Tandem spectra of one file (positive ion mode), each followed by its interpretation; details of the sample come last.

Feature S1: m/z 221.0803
Major [>50%] at m/z 221.0793 [precursor].
Moderate [10-50%] at m/z 69.0334 [C4H5O+ loss of C8H8O3]; 81.0333 [C5H5O+ loss of C7H8O3]; 97.0282 [C5H5O2+ loss of C7H8O2]; 105.0696 [C8H9+ loss of C4H4O4]; 111.0437 [C6H7O2+ loss of C6H6O2]; 147.0801 [C10H11O+ loss of C2H2O3]; 161.0594 [C10H9O2+ loss of C2H4O2]; 175.0744 [C11H11O2+ loss of CH2O2]; 203.0691 [C12H11O3+ loss of H2O].
-> The ion is C12H13O4+. Estimated probability 1.00. It comes off at 6.7 min.

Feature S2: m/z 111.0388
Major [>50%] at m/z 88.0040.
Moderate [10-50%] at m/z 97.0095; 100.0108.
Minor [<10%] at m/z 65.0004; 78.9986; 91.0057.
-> Not annotated. It comes off at 5.8 min.

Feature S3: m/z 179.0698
Major [>50%] at m/z 179.0701 [precursor].
Moderate [10-50%] at m/z 81.0333 [C5H5O+ loss of C5H6O2]; 105.0697 [C8H9+ loss of C2H2O3]; 123.0436 [C7H7O2+ loss of C3H4O]; 132.9691; 133.0646 [C9H9O+ loss of CH2O2]; 137.0231 [C7H5O3+ loss of C3H6]; 137.0594 [C8H9O2+ loss of C2H2O]; 151.0752 [C9H11O2+ loss of CO]; 161.0592 [C10H9O2+ loss of H2O].
-> The ion is C10H11O3+. Estimated probability 1.00. It comes off at 7.4 min.

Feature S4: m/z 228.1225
Major [>50%] at m/z 228.1214 [precursor].
Moderate [10-50%] at m/z 81.0333 [C5H5O+ loss of C6H13NO3]; 84.0806 [C5H10N+ loss of C6H8O4]; 96.0805 [C6H10N+ loss of C5H8O4]; 111.0438 [C6H7O2+ loss of C5H11NO2]; 163.9399; 182.1163 [C10H16NO2+ loss of CH2O2]; 200.1276 [C10H18NO3+ loss of CO]; 205.0281; 210.1113 [C11H16NO3+ loss of H2O].
-> The ion is C11H18NO4+. Estimated probability 0.99. It comes off at 7.5 min.

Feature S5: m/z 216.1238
Major [>50%] at m/z 216.1235 [precursor].
Moderate [10-50%] at m/z 70.0650 [C4H8N+ loss of C7H6N4]; 95.0599 [C5H7N2+ loss of C6H7N3]; 134.0709 [C7H8N3+ loss of C4H6N2]; 148.0863 [C8H10N3+ loss of C3H4N2]; 175.0974 [C9H11N4+ loss of C2H3N]; 176.1051 [C9H12N4+•]; 193.0214.
Minor [<10%] at m/z 107.0600 [C6H7N2+ loss of C5H7N3]; 189.1132 [C10H13N4+ loss of HCN].
-> Best ion formula, uncertain: C11H14N5+. Estimated probability 0.77. It comes off at 5.2 min.

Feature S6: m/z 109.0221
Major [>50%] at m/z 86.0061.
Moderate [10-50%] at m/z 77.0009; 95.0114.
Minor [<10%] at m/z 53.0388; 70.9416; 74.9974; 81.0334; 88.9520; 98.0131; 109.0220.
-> Unknown. It comes off at 6.4 min.

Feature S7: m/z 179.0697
Major [>50%] at m/z 179.0701 [precursor].
Moderate [10-50%] at m/z 81.0333 [C5H5O+ loss of C5H6O2]; 105.0697 [C8H9+ loss of C2H2O3]; 123.0438 [C7H7O2+ loss of C3H4O]; 132.9689; 133.0646 [C9H9O+ loss of CH2O2]; 137.0233 [C7H5O3+ loss of C3H6]; 137.0595 [C8H9O2+ loss of C2H2O]; 151.0752 [C9H11O2+ loss of CO]; 161.0592 [C10H9O2+ loss of H2O].
-> The ion is C10H11O3+. Estimated probability 1.00. It comes off at 6.8 min.

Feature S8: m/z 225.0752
Major [>50%] at m/z 207.0647 [C11H11O4+ loss of H2O]; 225.0748 [precursor].
Moderate [10-50%] at m/z 81.0333 [C5H5O+ loss of C6H8O4]; 127.0386 [C6H7O3+ loss of C5H6O2]; 137.0230 [C7H5O3+ loss of C4H8O2]; 151.0610; 161.0593 [C10H9O2+ loss of CH2O2 + H2O]; 165.0542 [C9H9O3+ loss of C2H4O2]; 179.0698 [C10H11O3+ loss of CH2O2]; 206.9763.
-> Formula only (level 4): ion C11H13O5+; adduct uncertain. It comes off at 6.8 min.

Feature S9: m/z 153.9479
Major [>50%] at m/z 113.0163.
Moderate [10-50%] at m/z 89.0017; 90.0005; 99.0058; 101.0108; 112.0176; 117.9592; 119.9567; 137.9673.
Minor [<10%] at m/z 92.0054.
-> No annotation. It comes off at 5.8 min.

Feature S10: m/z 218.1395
Major [>50%] at m/z 218.1392 [precursor].
Moderate [10-50%] at m/z 56.0496 [C3H6N+ loss of C8H10N4]; 81.0445 [C4H5N2+ loss of C7H11N3]; 95.0600 [C5H7N2+ loss of C6H9N3]; 109.0756 [C6H9N2+ loss of C5H7N3]; 134.0708 [C7H8N3+ loss of C4H8N2]; 136.0868 [C7H10N3+ loss of C4H6N2]; 177.1134; 180.0764; 200.1276.
-> The ion is C11H16N5+. Another ion of the same compound would help confirm this. Estimated probability 0.98. It comes off at 5.4 min.

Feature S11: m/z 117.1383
Major [>50%] at m/z 100.1118 [C6H14N+ loss of NH3].
Moderate [10-50%] at m/z 55.0544 [C4H7+ loss of C2H10N2]; 69.0334; 72.0807 [C4H10N+ loss of C2H7N].
Minor [<10%] at m/z 58.0653 [C3H8N+ loss of C3H9N]; 71.0490; 71.0684; 75.0552; 81.0446; 117.1383 [precursor].
-> Likely formula C6H16N2 ([M+H]+, ion C6H17N2+). Estimated probability 0.97. It comes off at 5.6 min.

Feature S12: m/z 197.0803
Major [>50%] at m/z 105.0697 [C8H9+ loss of C2H4O4]; 151.0751 [C9H11O2+ loss of CH2O2]; 179.0698 [C10H11O3+ loss of H2O]; 197.0802 [precursor].
Moderate [10-50%] at m/z 84.9595; 109.0645 [C7H9O+ loss of C3H4O3]; 111.0438 [C6H7O2+ loss of C4H6O2]; 113.9633; 133.0646 [C9H9O+ loss of CH2O2 + H2O]; 137.0595 [C8H9O2+ loss of C2H4O2].
-> Formula only (level 4): ion C10H13O4+; adduct uncertain. It comes off at 6.8 min.

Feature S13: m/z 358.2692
Major [>50%] at m/z 72.0806 [C4H10N+]; 86.0962 [C5H12N+].
Moderate [10-50%] at m/z 146.1173 [C7H16NO2+]; 185.1643 [C10H21N2O+ loss of C8H15NO3]; 213.1591 [C11H21N2O2+ loss of C7H15NO2].
Minor [<10%] at m/z 55.0543; 69.0697; 113.0594 [C6H9O2+]; 208.8826; 245.1859.
-> Likely formula C18H35N3O4 ([M+H]+, ion C18H36N3O4+). Class: Polypeptides. Estimated probability 0.99. It comes off at 6.4 min.

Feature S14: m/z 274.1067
Major [>50%] at m/z 81.0333 [C5H5O+ loss of C10H11NO3]; 274.1064 [precursor].
Moderate [10-50%] at m/z 69.0334 [C4H5O+]; 84.0441 [C4H6NO+ loss of C11H10O3]; 86.0960; 105.0697 [C8H9+ loss of C7H7NO4]; 111.0439 [C6H7O2+ loss of C9H9NO2]; 187.0178; 228.1012 [C14H14NO2+ loss of CH2O2]; 256.1172.
-> The ion is C15H16NO4+. Estimated probability 0.96. It comes off at 7.5 min.

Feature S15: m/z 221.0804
Major [>50%] at m/z 221.0795 [precursor].
Moderate [10-50%] at m/z 69.0334 [C4H5O+ loss of C8H8O3]; 81.0333 [C5H5O+ loss of C7H8O3]; 95.0488 [C6H7O+ loss of C6H6O3]; 97.0282 [C5H5O2+ loss of C7H8O2]; 147.0801 [C10H11O+ loss of C2H2O3]; 161.0591 [C10H9O2+ loss of C2H4O2]; 175.0743 [C11H11O2+ loss of CH2O2]; 179.0692 [C10H11O3+ loss of C2H2O]; 203.0692 [C12H11O3+ loss of H2O].
-> The ion is C12H13O4+. Estimated probability 1.00. It comes off at 7.4 min.

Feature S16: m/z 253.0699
Major [>50%] at m/z 81.0333 [C5H5O+ loss of C7H8O5]; 127.0386 [C6H7O3+ loss of C6H6O3]; 184.0052; 212.0002; 253.0690 [precursor].
Moderate [10-50%] at m/z 109.0282 [C6H5O2+ loss of C6H8O4]; 113.9634; 207.0643 [C11H11O4+ loss of CH2O2]; 235.0596 [C12H11O5+ loss of H2O]; 235.0953.
-> The ion is C12H13O6+. Estimated probability 0.97. It comes off at 6.6 min.

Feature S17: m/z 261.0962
Major [>50%] at m/z 69.0335 [C4H5O+ loss of C7H12O6]; 99.0439 [C5H7O2+ loss of C6H10O5].
Moderate [10-50%] at m/z 70.0650; 71.0490 [C4H7O+ loss of C7H10O6]; 81.0333 [C5H5O+ loss of C6H12O6]; 95.0487 [C6H7O+ loss of C5H10O6]; 97.0281 [C5H5O2+ loss of C6H12O5]; 107.0489 [C7H7O+ loss of C4H10O6]; 120.0804; 136.0753.
-> Level 4: C11H17O7+. It comes off at 7.1 min.

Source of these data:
Organism or sample type: Mus musculus
Acquired on: Q Exactive
Preparation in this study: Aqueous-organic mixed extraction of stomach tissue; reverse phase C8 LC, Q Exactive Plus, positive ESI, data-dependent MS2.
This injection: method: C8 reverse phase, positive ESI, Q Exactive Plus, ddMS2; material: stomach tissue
Project: Mice GIMap Stomach Positive
Accession: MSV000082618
